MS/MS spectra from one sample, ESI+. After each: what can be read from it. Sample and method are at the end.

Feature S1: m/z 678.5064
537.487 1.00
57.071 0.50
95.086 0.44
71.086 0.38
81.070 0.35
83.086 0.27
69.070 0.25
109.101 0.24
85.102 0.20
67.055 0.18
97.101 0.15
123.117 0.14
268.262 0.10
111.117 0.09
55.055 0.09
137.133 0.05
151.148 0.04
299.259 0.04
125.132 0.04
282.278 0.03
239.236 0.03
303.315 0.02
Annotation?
PE 31:0, C36H72NO8P, [M+H]+; phosphatidylethanolamine by its class-specific fragments. Sum composition; the individual chains are not resolved. tR 8.1 min.
Assigned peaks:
  299.259 = C18H35O3+
  151.148 = C11H19+
  137.133 = C10H17+
  123.117 = C9H15+
  111.117 = C8H15+
  109.101 = C8H13+
  97.101 = C7H13+
  95.086 = C7H11+
  85.102 = C6H13+
  83.086 = C6H11+
  81.070 = C6H9+
  71.086 = C5H11+
  69.070 = C5H9+
  67.055 = C5H7+
  57.071 = C4H9+
  55.055 = C4H7+

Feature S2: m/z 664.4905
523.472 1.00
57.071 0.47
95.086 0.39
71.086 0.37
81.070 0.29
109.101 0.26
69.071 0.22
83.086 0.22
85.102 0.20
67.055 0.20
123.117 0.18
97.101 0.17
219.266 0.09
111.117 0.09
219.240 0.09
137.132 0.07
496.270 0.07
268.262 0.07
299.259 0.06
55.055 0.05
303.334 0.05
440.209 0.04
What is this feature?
PE 30:0, C35H70NO8P, [M+H]+; phosphatidylethanolamine by its class-specific fragments. tR 8.1 min.
Assigned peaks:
  523.472 = C33H63O4+
  299.259 = C18H35O3+
  137.132 = C10H17+
  123.117 = C9H15+
  111.117 = C8H15+
  109.101 = C8H13+
  97.101 = C7H13+
  95.086 = C7H11+
  85.102 = C6H13+
  83.086 = C6H11+
  81.070 = C6H9+
  71.086 = C5H11+
  69.071 = C5H9+
  67.055 = C5H7+
  57.071 = C4H9+
  55.055 = C4H7+

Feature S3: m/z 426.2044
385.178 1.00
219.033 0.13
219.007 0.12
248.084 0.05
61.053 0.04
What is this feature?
Not annotated. tR 8.1 min.

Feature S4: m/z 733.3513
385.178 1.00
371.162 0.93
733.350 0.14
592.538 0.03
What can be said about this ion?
Not annotated. tR 8.1 min.

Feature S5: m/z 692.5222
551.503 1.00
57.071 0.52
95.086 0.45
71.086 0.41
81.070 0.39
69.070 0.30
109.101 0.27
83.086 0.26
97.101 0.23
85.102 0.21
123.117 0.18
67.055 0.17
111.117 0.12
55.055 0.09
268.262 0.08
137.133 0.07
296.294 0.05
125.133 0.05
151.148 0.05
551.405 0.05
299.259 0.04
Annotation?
Fragments are those of a phosphatidylethanolamine. Mass fits PE 32:0, C37H74NO8P, as [M+H]+. Sum composition; the individual chains are not resolved. tR 8.1 min.
Assigned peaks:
  151.148 = C11H19+
  137.133 = C10H17+
  125.133 = C9H17+
  123.117 = C9H15+
  111.117 = C8H15+
  109.101 = C8H13+
  97.101 = C7H13+
  95.086 = C7H11+
  85.102 = C6H13+
  83.086 = C6H11+
  81.070 = C6H9+
  71.086 = C5H11+
  69.070 = C5H9+
  67.055 = C5H7+
  57.071 = C4H9+
  55.055 = C4H7+

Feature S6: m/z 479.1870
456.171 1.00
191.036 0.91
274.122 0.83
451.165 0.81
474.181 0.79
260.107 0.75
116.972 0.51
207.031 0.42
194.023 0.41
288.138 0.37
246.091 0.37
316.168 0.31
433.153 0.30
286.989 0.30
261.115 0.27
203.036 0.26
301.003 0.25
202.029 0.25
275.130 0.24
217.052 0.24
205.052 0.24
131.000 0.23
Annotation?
Unknown. tR 8.2 min.

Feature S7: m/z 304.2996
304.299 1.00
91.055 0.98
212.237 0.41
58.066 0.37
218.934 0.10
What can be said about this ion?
[M]+ of C21H38N: Benzododecinium, CCCCCCCCCCCC[N+](C)(C)Cc1ccccc1, or an isomer much like it. Class: Benzene and substituted derivatives. Estimated probability 0.97. tR 8.2 min.
Possible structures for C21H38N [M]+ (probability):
  97% Benzododecinium, CCCCCCCCCCCC[N+](C)(C)Cc1ccccc1
  3% not listed
Assigned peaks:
  304.299 = C21H38N+ (precursor)
  212.237 = C14H30N+ (loss of C7H8)
  91.055 = C7H7+
  58.066 = C3H8N+

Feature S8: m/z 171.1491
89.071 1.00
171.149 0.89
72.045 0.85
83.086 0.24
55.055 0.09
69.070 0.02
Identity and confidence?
C9H19N2O+; most likely C9H18N2O as [M+H]+. No structure assigned. Estimated probability 0.91. tR 8.2 min.
Possible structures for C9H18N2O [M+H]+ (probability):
  28% 3-Cyclohexyl-1,1-dimethylurea, CN(C)C(=O)NC1CCCCC1
  72% not listed
Assigned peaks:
  171.149 = C9H19N2O+ (precursor)
  89.071 = C3H9N2O+ (loss of C6H10)
  83.086 = C6H11+ (loss of C3H8N2O)
  72.045 = C3H6NO+ (loss of C6H13N)
  55.055 = C4H7+

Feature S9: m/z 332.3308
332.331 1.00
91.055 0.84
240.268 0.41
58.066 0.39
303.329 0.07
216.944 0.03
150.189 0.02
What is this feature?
[M]+ of C23H42N: Benzyl-dimethyl-tetradecylammonium, CCCCCCCCCCCCCC[N+](C)(C)Cc1ccccc1, or an isomer much like it. Estimated probability 0.96. tR 8.2 min.
Possible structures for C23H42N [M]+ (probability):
  96% Benzyl-dimethyl-tetradecylammonium, CCCCCCCCCCCCCC[N+](C)(C)Cc1ccccc1
  4% not listed
Assigned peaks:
  332.331 = C23H42N+ (precursor)
  240.268 = C16H34N+ (loss of C7H8)
  91.055 = C7H7+
  58.066 = C3H8N+

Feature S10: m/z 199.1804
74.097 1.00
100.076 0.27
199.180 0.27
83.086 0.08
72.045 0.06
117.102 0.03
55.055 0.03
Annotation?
C11H23N2O+; most likely C11H22N2O as [M+H]+. No structure assigned. Estimated probability 0.96. tR 8.2 min.
Possible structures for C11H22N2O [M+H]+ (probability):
  20% 3-cyclohexyl-1,1-diethylurea, CCN(CC)C(=O)NC1CCCCC1
  80% not listed
Assigned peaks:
  199.180 = C11H23N2O+ (precursor)
  100.076 = C5H10NO+ (loss of C6H13N)
  83.086 = C6H11+
  74.097 = C4H12N+
  72.045 = C3H6NO+

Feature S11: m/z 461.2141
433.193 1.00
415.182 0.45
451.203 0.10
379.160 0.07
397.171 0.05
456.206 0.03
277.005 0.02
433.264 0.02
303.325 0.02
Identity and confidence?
No annotation. tR 8.2 min.

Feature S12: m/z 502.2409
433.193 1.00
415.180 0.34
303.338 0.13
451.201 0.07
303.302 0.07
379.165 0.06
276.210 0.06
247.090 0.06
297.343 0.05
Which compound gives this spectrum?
No annotation. tR 8.2 min.

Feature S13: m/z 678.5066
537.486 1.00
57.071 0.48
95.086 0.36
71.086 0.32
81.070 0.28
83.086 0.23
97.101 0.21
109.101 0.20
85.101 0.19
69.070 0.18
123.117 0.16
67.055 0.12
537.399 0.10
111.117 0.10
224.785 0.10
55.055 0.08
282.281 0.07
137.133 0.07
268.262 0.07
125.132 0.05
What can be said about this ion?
Fragments are those of a phosphatidylethanolamine. Mass fits PE 31:0, C36H72NO8P, as [M+H]+. tR 8.2 min.
Assigned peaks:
  282.281 = C18H36NO+
  137.133 = C10H17+
  125.132 = C9H17+
  123.117 = C9H15+
  111.117 = C8H15+
  109.101 = C8H13+
  97.101 = C7H13+
  95.086 = C7H11+
  85.101 = C6H13+
  83.086 = C6H11+
  81.070 = C6H9+
  71.086 = C5H11+
  69.070 = C5H9+
  67.055 = C5H7+
  57.071 = C4H9+
  55.055 = C4H7+

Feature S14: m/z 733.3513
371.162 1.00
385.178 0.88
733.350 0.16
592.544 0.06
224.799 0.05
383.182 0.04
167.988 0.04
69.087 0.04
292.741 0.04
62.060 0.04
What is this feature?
Unassigned. tR 8.2 min.

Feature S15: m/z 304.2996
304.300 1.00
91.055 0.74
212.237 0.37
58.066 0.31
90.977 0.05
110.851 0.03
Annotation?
[M]+ of C21H38N: Benzododecinium, CCCCCCCCCCCC[N+](C)(C)Cc1ccccc1, or an isomer much like it. Class: Benzene and substituted derivatives. Estimated probability 0.97. tR 8.3 min.
Possible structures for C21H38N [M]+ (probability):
  97% Benzododecinium, CCCCCCCCCCCC[N+](C)(C)Cc1ccccc1
  3% not listed
Assigned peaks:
  304.300 = C21H38N+ (precursor)
  212.237 = C14H30N+ (loss of C7H8)
  91.055 = C7H7+
  58.066 = C3H8N+

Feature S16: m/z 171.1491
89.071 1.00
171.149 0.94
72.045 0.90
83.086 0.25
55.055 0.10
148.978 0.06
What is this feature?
C9H19N2O+; most likely C9H18N2O as [M+H]+. No structure assigned. Estimated probability 0.90. tR 8.3 min.
Possible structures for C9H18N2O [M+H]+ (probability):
  28% 3-Cyclohexyl-1,1-dimethylurea, CN(C)C(=O)NC1CCCCC1
  72% not listed
Assigned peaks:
  171.149 = C9H19N2O+ (precursor)
  89.071 = C3H9N2O+ (loss of C6H10)
  83.086 = C6H11+ (loss of C3H8N2O)
  72.045 = C3H6NO+ (loss of C6H13N)
  55.055 = C4H7+

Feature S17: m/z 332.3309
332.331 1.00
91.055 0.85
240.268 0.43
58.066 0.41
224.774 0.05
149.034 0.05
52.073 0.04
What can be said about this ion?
[M]+ of C23H42N: Benzyl-dimethyl-tetradecylammonium, CCCCCCCCCCCCCC[N+](C)(C)Cc1ccccc1, or an isomer much like it. Class: Benzene and substituted derivatives. Estimated probability 0.96. tR 8.3 min.
Possible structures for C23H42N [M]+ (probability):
  96% Benzyl-dimethyl-tetradecylammonium, CCCCCCCCCCCCCC[N+](C)(C)Cc1ccccc1
  4% not listed
Assigned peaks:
  332.331 = C23H42N+ (precursor)
  240.268 = C16H34N+ (loss of C7H8)
  91.055 = C7H7+
  58.066 = C3H8N+

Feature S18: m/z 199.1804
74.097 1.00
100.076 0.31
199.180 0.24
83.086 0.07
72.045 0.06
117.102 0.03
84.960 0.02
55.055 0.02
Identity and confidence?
C11H23N2O+; most likely C11H22N2O as [M+H]+. No structure assigned. Class: Organic carbonic acids and derivatives. Estimated probability 0.96. tR 8.3 min.
Possible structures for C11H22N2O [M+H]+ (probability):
  20% 3-cyclohexyl-1,1-diethylurea, CCN(CC)C(=O)NC1CCCCC1
  80% not listed
Assigned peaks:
  199.180 = C11H23N2O+ (precursor)
  100.076 = C5H10NO+ (loss of C6H13N)
  83.086 = C6H11+
  74.097 = C4H12N+
  72.045 = C3H6NO+

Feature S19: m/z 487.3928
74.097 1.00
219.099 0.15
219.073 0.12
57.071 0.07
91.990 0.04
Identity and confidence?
Unassigned. tR 8.3 min.

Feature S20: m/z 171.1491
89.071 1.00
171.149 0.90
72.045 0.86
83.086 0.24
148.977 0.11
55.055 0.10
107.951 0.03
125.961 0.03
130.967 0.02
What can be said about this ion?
C9H19N2O+; most likely C9H18N2O as [M+H]+. No structure assigned. Estimated probability 0.90. tR 8.4 min.
Possible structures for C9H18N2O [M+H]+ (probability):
  28% 3-Cyclohexyl-1,1-dimethylurea, CN(C)C(=O)NC1CCCCC1
  72% not listed
Assigned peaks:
  171.149 = C9H19N2O+ (precursor)
  89.071 = C3H9N2O+ (loss of C6H10)
  83.086 = C6H11+ (loss of C3H8N2O)
  72.045 = C3H6NO+ (loss of C6H13N)
  55.055 = C4H7+

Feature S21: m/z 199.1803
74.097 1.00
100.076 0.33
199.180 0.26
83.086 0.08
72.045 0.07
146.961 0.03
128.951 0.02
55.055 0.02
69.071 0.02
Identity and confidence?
C11H23N2O+; most likely C11H22N2O as [M+H]+. No structure assigned. Class: Organic carbonic acids and derivatives. Estimated probability 0.96. tR 8.4 min.
Possible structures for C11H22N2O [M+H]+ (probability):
  20% 3-cyclohexyl-1,1-diethylurea, CCN(CC)C(=O)NC1CCCCC1
  80% not listed
Assigned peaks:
  199.180 = C11H23N2O+ (precursor)
  100.076 = C5H10NO+ (loss of C6H13N)
  83.086 = C6H11+
  74.097 = C4H12N+
  72.045 = C3H6NO+

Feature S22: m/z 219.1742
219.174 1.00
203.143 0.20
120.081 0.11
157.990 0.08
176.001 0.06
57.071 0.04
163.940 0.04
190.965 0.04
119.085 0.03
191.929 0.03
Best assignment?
No annotation. tR 8.4 min.

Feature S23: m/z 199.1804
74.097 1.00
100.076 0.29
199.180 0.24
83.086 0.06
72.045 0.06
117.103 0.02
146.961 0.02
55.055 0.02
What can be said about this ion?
C11H23N2O+; most likely C11H22N2O as [M+H]+. No structure assigned. Class: Organic carbonic acids and derivatives. Estimated probability 0.96. tR 8.5 min.
Possible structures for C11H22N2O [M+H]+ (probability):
  20% 3-cyclohexyl-1,1-diethylurea, CCN(CC)C(=O)NC1CCCCC1
  80% not listed
Assigned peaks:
  199.180 = C11H23N2O+ (precursor)
  100.076 = C5H10NO+ (loss of C6H13N)
  83.086 = C6H11+
  74.097 = C4H12N+
  72.045 = C3H6NO+

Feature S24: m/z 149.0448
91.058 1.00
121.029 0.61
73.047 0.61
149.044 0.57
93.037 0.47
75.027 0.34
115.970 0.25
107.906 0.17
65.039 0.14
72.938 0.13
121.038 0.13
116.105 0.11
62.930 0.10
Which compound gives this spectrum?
Unassigned. tR 8.5 min.

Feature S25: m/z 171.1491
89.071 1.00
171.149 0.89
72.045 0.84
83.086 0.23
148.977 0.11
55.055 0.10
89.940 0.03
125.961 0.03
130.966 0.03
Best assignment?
C9H19N2O+; most likely C9H18N2O as [M+H]+. No structure assigned. Estimated probability 0.90. tR 8.5 min.
Possible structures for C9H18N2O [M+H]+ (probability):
  28% 3-Cyclohexyl-1,1-dimethylurea, CN(C)C(=O)NC1CCCCC1
  72% not listed
Assigned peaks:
  171.149 = C9H19N2O+ (precursor)
  89.071 = C3H9N2O+ (loss of C6H10)
  83.086 = C6H11+ (loss of C3H8N2O)
  72.045 = C3H6NO+ (loss of C6H13N)
  55.055 = C4H7+

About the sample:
Organism: Streptomyces sp.
MS platform: Q Exactive HF
Study design: Non-targeted metabolomics of extracts from Streptomyces isolates, intended for natural product discovery in a teaching class. Extracts of several isolates are compared with a media blank and a QC mix.
Study: Tuebingen Natural Product discover Class
MassIVE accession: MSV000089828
